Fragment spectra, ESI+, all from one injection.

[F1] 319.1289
301.1178   100 C16H17N2O4+ (loss of H2O)
319.1283   91 C16H19N2O5+ precursor
211.0866   83 C13H11N2O+
84.0813   11 C5H10N+
70.0653   9 C4H8N+
100.9908   7
54.9125   6
-> C16H19N2O5+; most likely C16H18N2O5 as [M+H]+. No structure assigned. Confidence 0.78. Retention time: 37 s.
Structure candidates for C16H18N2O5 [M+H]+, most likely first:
  1-(9H-pyrido[3,4-b]indol-1-yl)pentane-1,2,3,4,5-pentol, OCC(O)C(O)C(O)C(O)c1nccc2c1[nH]c1ccccc12 (in silico) 0.11
  OCc1cc2c([nH]c3ccccc32)c(C(O)C(O)C(O)CO)n1 0.06
  1-(1H-perimidin-2-yl)pentane-1,2,3,4,5-pentol, OCC(O)C(O)C(O)C(O)C1=Nc2cccc3cccc(c23)N1 0.04
  something else 0.79

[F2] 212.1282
212.1280   100 C11H18NO3+ precursor
166.1227   38 C10H16NO+ (loss of CH2O2)
150.0911   22 C9H12NO+ (loss of C2H6O2)
112.0759   9 C6H10NO+
88.0760   8 C4H10NO+
70.0656   6 C4H8N+
-> Composition C11H18NO3+; not identified further. Confidence 1.00. Retention time: 118 s.

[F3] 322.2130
84.0809   100 C5H10N+
176.0707   45 C10H10NO2+
277.1548   25 C15H21N2O3+ (loss of C2H7N)
322.2126   22 C17H28N3O3+ precursor
102.0914   14 C5H12NO+
185.1653   11 C10H21N2O+
132.0808   8 C9H10N+
-> Formula only (level 4): C17H27N3O3, [M+H]+. Retention time: 160 s.

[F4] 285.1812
285.1810   100 C14H25N2O4+ precursor
239.1757   18 C13H23N2O2+ (loss of CH2O2)
136.0761   3 C8H10NO+
144.1016   2 C7H14NO2+
124.1119   2 C8H14N+
122.0966   2 C8H12N+
154.0863   2 C8H12NO2+
183.0294   2
165.0185   2
84.0811   2 C5H10N+
122.8896   2
55.0550   2 C4H7+
69.0262   1
-> C14H25N2O4+; most likely C14H24N2O4 as [M+H]+. No structure assigned. Class: Carboxylic acids and derivatives. Confidence 0.91. Retention time: 163 s.
Structure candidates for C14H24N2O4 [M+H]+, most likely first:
  CC(C)C(N=CCCC=NC(C(=O)O)C(C)C)C(=O)O (in silico) 0.17
  CC(C)CC(N=CC=NC(CC(C)C)C(=O)O)C(=O)O 0.09
  Phomoenamide, CC(C)C(O)C(=O)NC=CC=CNC(=O)C(O)C(C)C 0.04
  something else 0.70

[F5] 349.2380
349.2401   100 C21H33O4+ precursor
313.2164   18 C21H29O2+ (loss of 2 H2O)
145.1015   15 C11H13+
81.0702   15 C6H9+
295.2058   15 C21H27O+ (loss of 3 H2O)
147.1168   13 C11H15+
159.1168   12 C12H15+
93.0702   7 C7H9+
119.0859   7 C9H11+
95.0857   7 C7H11+
133.1009   7 C10H13+
107.0858   6 C8H11+
157.1014   6 C12H13+
331.2257   5 C21H31O3+ (loss of H2O)
267.2105   5 C20H27+ (loss of CH6O4)
121.1016   5 C9H13+
277.1937   4
109.0645   4
105.0703   4 C8H9+
183.1180   4
91.0545   4 C7H7+
143.0859   4 C11H11+
-> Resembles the [M+H-H2O]+ spectrum of cholic acid (CC(CCC(=O)O)C1CCC2C3C(O)CC4CC(O)CCC4(C)C3CC(O)C12C, m/z 391.2843); the precursor differs by -C3H6. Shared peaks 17, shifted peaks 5. That gives C21H33O4+. Treat the relationship as a lead only. Retention time: 177 s.

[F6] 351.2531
315.2318   100 C21H31O2+ (loss of 2 H2O)
297.2210   98 C21H29O+ (loss of 3 H2O)
147.1169   65 C11H15+
107.0856   62 C8H11+
133.1012   55 C10H13+
333.2424   47 C21H33O3+ (loss of H2O)
159.1171   44 C12H15+
95.0855   41 C7H11+
81.0701   41 C6H9+
121.1011   40 C9H13+
279.2103   39 C21H27+ (loss of H8O4)
105.0701   39 C8H9+
93.0698   36 C7H9+
351.2568   36 C21H35O4+ precursor
145.1013   34 C11H13+
119.0856   34 C9H11+
109.1013   32 C8H13+
151.1118   31 C10H15O+
135.1169   29 C10H15+
173.1328   29 C13H17+
175.1120   27 C12H15O+
161.1326   26
-> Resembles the [M+H]+ spectrum of Alfaxalone (CC(=O)C1CCC2C3CCC4CC(O)CCC4(C)C3C(=O)CC12C, m/z 333.2424); the precursor differs by +H2O. (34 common, 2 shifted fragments) That gives C21H35O4+. Probably water added: a hydrated form, or a less dehydrated ion of the same compound; the site is not known. The link is tentative. Retention time: 238 s.

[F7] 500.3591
411.2903   100 C27H39O3+ (loss of H11NO4)
429.3000   41 C27H41O4+ (loss of H9NO3)
412.2944   14
157.1010   9 C12H13+
365.2838   8 C26H37O+
239.1769   7
252.1883   7
84.0806   6
122.8363   6
80.1051   5
62.9837   5
-> C27H50NO7+; most likely C27H46O7 as [M+NH4]+. No structure assigned. Class: Steroids and steroid derivatives. Confidence 0.95. Retention time: 257 s.
Structure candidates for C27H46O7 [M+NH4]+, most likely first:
  CC(CCC(O)C(C)C(=O)O)C1CCC2C3C(O)CC4CC(O)CC(O)C4(C)C3CC(O)C12C 0.08
  CC(CCC(O)C(C)C(=O)O)C1CCC2C3C(O)C(O)C4CC(O)CCC4(C)C3CC(O)C12C 0.05
  something else 0.87

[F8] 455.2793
201.1276   100 C14H17O+
437.2675   87 C28H37O4+ (loss of H2O)
455.2759   36 C28H39O5+ precursor
199.1124   24 C14H15O+
203.1443   24
119.0860   18 C9H11+
105.0705   10 C8H9+
438.2722   10
133.1016   10 C10H13+
145.1020   9 C11H13+
215.1440   9 C15H19O+
161.1334   8 C12H17+
173.1337   8
187.1488   8 C14H19+
185.1332   8 C14H17+
107.0858   7 C8H11+
187.1127   7 C13H15O+
95.0860   7 C7H11+
231.1392   7
159.1176   6 C12H15+
175.1123   6 C12H15O+
123.1161   5 C9H15+
-> Composition C28H39O5+; not identified further. Confidence 0.99. Retention time: 267 s.

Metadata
Source: Rattus
Mass spectrometer: Q Exactive
Preparation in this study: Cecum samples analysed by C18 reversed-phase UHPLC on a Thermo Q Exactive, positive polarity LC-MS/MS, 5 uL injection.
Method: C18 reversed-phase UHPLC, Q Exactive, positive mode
Material: cecum
Project: SEED - Rat Cecum
